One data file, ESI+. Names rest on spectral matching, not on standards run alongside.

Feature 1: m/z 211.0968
• ion at 89.0599, 22
• ion at 95.0494, 33
• ion at 105.0336, 551 <C7H5O+>
• ion at 106.0371, 43
• ion at 149.0600, 1000 <C9H9O2+>
• ion at 150.0633, 103
What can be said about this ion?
C11H15O4+; most likely C11H14O4 as [M+H]+. No structure assigned. Class: Benzene and substituted derivatives. Observed at 8 s.
Ranked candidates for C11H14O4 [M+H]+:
- 2-(2-Hydroxyethoxy)ethyl benzoate, O=C(OCCOCCO)c1ccccc1 0.57
- other 0.43

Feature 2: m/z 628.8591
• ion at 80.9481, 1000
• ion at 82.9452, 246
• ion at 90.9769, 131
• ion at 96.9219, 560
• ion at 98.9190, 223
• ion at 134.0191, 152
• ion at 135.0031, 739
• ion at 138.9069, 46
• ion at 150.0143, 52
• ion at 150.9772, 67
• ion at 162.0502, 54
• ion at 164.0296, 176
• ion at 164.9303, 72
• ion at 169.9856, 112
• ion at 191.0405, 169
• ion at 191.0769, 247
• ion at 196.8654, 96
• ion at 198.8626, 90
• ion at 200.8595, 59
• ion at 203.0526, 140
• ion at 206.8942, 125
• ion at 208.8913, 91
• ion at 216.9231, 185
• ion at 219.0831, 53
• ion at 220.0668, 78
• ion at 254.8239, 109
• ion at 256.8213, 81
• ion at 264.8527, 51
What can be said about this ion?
No annotation. Observed at 15 s.

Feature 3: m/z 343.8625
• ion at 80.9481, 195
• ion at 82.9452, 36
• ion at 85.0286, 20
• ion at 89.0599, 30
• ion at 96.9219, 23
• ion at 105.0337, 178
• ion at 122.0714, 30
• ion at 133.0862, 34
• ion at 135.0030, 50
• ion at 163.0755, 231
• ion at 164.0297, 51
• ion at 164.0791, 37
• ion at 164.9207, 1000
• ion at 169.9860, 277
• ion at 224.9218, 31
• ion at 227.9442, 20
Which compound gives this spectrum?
Unassigned. Observed at 18 s.

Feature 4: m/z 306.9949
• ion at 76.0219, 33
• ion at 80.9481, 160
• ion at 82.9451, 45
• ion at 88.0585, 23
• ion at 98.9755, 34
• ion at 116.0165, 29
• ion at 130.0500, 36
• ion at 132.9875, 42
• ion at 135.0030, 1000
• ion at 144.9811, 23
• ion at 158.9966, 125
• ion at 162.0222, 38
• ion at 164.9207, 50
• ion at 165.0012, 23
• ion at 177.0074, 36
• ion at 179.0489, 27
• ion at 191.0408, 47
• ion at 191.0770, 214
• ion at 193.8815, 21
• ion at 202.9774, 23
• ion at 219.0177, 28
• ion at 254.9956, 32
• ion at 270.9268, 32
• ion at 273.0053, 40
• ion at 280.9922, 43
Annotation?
Unassigned. Observed at 18 s.

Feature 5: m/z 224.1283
• ion at 58.0656, 126 <C3H8N+>
• ion at 60.0813, 80 <C3H10N+>
• ion at 79.0546, 132 <C6H7+>
• ion at 85.0286, 29 <C4H5O2+>
• ion at 87.0443, 43 <C4H7O2+>
• ion at 91.0543, 46 <C7H7+>
• ion at 93.0700, 375 <C7H9+>
• ion at 94.0732, 22
• ion at 101.0598, 51 <C5H9O2+>
• ion at 104.9924, 42
• ion at 105.0337, 47 <C7H5O+>
• ion at 110.0600, 22 <C6H8NO+>
• ion at 112.0506, 28
• ion at 113.9639, 40
• ion at 119.0494, 42 <C8H7O+>
• ion at 121.0650, 219 <C8H9O+>
• ion at 123.0805, 22 <C8H11O+>
• ion at 137.9644, 40
• ion at 149.0236, 31
• ion at 155.9749, 79
• ion at 156.9829, 38
• ion at 165.0549, 388 <C9H9O3+>
• ion at 166.0580, 39
• ion at 177.9565, 54
• ion at 179.1259, 23
• ion at 182.9619, 23
• ion at 200.9724, 65
• ion at 224.1285, 1000 <C12H18NO3+ precursor>
What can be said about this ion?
Composition C12H18NO3+; not identified further. Observed at 21 s.

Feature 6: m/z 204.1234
• ion at 60.0813, 174 <C3H10N+ protonated trimethylamine>
• ion at 85.0286, 1000 <C4H5O2+ acylcarnitine marker>
• ion at 86.0319, 42
• ion at 109.0650, 23
• ion at 144.1021, 27 <C7H14NO2+>
• ion at 145.0498, 153 <C6H9O4+ (*CC(CC(=O)O)OC(C)=O)>
• ion at 169.0860, 21
• ion at 204.1233, 429 <C9H18NO4+ precursor>
Identity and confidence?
Acetylcarnitine, C9H18NO4, [M]+, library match (level 2). SMILES CC(=O)OC(CC(=O)O)C[N+](C)(C)C Lipid shorthand: CAR 2:0. Class: Lipids and lipid-like molecules > Fatty Acyls. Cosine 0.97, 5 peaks. Observed at 23 s.

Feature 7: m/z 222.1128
• ion at 58.0657, 571 <C3H8N+>
• ion at 59.0735, 62
• ion at 60.0813, 48 <C3H10N+>
• ion at 79.0545, 64 <C6H7+>
• ion at 91.0544, 147 <C7H7+>
• ion at 93.0701, 181 <C7H9+>
• ion at 101.0600, 136 <C5H9O2+>
• ion at 105.0336, 58 <C7H5O+>
• ion at 113.9639, 58
• ion at 119.0493, 553 <C8H7O+>
• ion at 120.0525, 38
• ion at 121.0651, 94 <C8H9O+>
• ion at 135.0443, 89 <C8H7O2+>
• ion at 137.9644, 61
• ion at 141.9587, 78
• ion at 145.0498, 85
• ion at 149.0238, 106 <C8H5O3+>
• ion at 155.9748, 100
• ion at 163.0391, 89 <C9H7O3+>
• ion at 164.9208, 49
• ion at 164.9305, 36
• ion at 165.0549, 260 <C9H9O3+>
• ion at 177.9566, 55
• ion at 178.1229, 455 <C11H16NO+>
• ion at 179.1261, 63
• ion at 182.9622, 38
• ion at 200.9726, 66
• ion at 222.1128, 1000 <C12H16NO3+ precursor>
Identity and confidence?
Composition C12H16NO3+; not identified further. Observed at 24 s.

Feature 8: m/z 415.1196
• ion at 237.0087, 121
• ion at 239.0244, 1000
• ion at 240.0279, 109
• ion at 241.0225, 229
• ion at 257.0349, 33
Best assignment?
Unassigned. Observed at 27 s.

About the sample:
Organism: Mus musculus
Acquired on: Q Exactive
Method: C18 positive mode DDA Q Exactive
Material: serum
Title: Maternal Infant Mouse Antibiotics
Keywords: antibiotics, milk
